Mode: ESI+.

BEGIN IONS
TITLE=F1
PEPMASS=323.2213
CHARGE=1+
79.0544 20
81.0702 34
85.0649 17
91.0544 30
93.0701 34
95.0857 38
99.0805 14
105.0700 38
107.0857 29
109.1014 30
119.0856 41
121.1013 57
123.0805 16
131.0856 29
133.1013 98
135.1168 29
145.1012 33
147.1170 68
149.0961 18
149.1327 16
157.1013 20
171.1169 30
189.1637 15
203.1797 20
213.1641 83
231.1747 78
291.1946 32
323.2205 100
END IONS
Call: Ion formula C19H31O4+; adduct and structure open. Elutes at 10.2 min.
Peak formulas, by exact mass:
m/z 79.0544 C6H7+
m/z 81.0702 C6H9+
m/z 85.0649 C5H9O+
m/z 91.0544 C7H7+
m/z 93.0701 C7H9+
m/z 95.0857 C7H11+
m/z 99.0805 C6H11O+
m/z 105.0700 C8H9+
m/z 107.0857 C8H11+
m/z 109.1014 C8H13+
m/z 119.0856 C9H11+
m/z 121.1013 C9H13+
m/z 123.0805 C8H11O+
m/z 131.0856 C10H11+
m/z 133.1013 C10H13+
m/z 135.1168 C10H15+
m/z 145.1012 C11H13+
m/z 147.1170 C11H15+
m/z 149.0961 C10H13O+
m/z 149.1327 C11H17+
m/z 157.1013 C12H13+
m/z 171.1169 C13H15+
m/z 189.1637 C14H21+
m/z 203.1797 C15H23+
m/z 213.1641 C16H21+
m/z 231.1747 C16H23O+
m/z 291.1946 C18H27O3+
m/z 323.2205 C19H31O4+ (precursor)

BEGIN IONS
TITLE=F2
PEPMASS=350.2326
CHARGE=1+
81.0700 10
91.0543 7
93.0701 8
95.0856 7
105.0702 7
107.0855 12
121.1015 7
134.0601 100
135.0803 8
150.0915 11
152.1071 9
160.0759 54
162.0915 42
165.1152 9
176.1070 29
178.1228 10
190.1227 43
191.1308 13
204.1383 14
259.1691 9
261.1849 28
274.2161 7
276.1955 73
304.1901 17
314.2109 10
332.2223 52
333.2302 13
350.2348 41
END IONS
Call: Ion formula C20H32NO4+; adduct and structure open. Elutes at 10.3 min.
Peak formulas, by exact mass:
m/z 81.0700 C6H9+
m/z 91.0543 C7H7+
m/z 93.0701 C7H9+
m/z 95.0856 C7H11+
m/z 105.0702 C8H9+
m/z 107.0855 C8H11+
m/z 121.1015 C9H13+
m/z 134.0601 C8H8NO+
m/z 135.0803 C9H11O+
m/z 150.0915 C9H12NO+
m/z 152.1071 C9H14NO+
m/z 160.0759 C10H10NO+
m/z 162.0915 C10H12NO+
m/z 176.1070 C11H14NO+
m/z 178.1228 C11H16NO+
m/z 190.1227 C12H16NO+
m/z 191.1308 C12H17NO+•
m/z 204.1383 C13H18NO+
m/z 259.1691 C17H23O2+
m/z 261.1849 C17H25O2+
m/z 274.2161 C18H28NO+
m/z 276.1955 C17H26NO2+
m/z 304.1901 C18H26NO3+
m/z 314.2109 C20H28NO2+
m/z 332.2223 C20H30NO3+
m/z 333.2302 C20H31NO3+•
m/z 350.2348 C20H32NO4+ (precursor)

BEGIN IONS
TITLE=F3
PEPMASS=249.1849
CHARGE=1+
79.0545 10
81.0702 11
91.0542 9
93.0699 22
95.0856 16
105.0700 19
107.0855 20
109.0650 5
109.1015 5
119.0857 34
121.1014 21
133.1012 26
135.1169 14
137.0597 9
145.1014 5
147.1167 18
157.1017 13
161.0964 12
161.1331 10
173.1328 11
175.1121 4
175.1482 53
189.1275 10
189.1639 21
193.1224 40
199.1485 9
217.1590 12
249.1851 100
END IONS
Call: Ion formula C16H25O2+; adduct and structure open. Elutes at 10.3 min.
Peak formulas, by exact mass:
m/z 79.0545 C6H7+
m/z 81.0702 C6H9+
m/z 91.0542 C7H7+
m/z 93.0699 C7H9+
m/z 95.0856 C7H11+
m/z 105.0700 C8H9+
m/z 107.0855 C8H11+
m/z 109.0650 C7H9O+
m/z 109.1015 C8H13+
m/z 119.0857 C9H11+
m/z 121.1014 C9H13+
m/z 133.1012 C10H13+
m/z 135.1169 C10H15+
m/z 137.0597 C8H9O2+
m/z 145.1014 C11H13+
m/z 147.1167 C11H15+
m/z 161.0964 C11H13O+
m/z 161.1331 C12H17+
m/z 173.1328 C13H17+
m/z 175.1121 C12H15O+
m/z 175.1482 C13H19+
m/z 189.1275 C13H17O+
m/z 189.1639 C14H21+
m/z 193.1224 C12H17O2+
m/z 199.1485 C15H19+
m/z 217.1590 C15H21O+
m/z 249.1851 C16H25O2+ (precursor)

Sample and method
Source: Pseudo-nitzschia hasleana
Mass spectrometer: Q-Exactive
Preparation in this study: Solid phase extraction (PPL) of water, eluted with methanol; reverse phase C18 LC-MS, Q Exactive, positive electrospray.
Sample: material: culture dissolved organic matter; extract: filtered (DOM)
Project: Pseudonitzschia Metabolomes
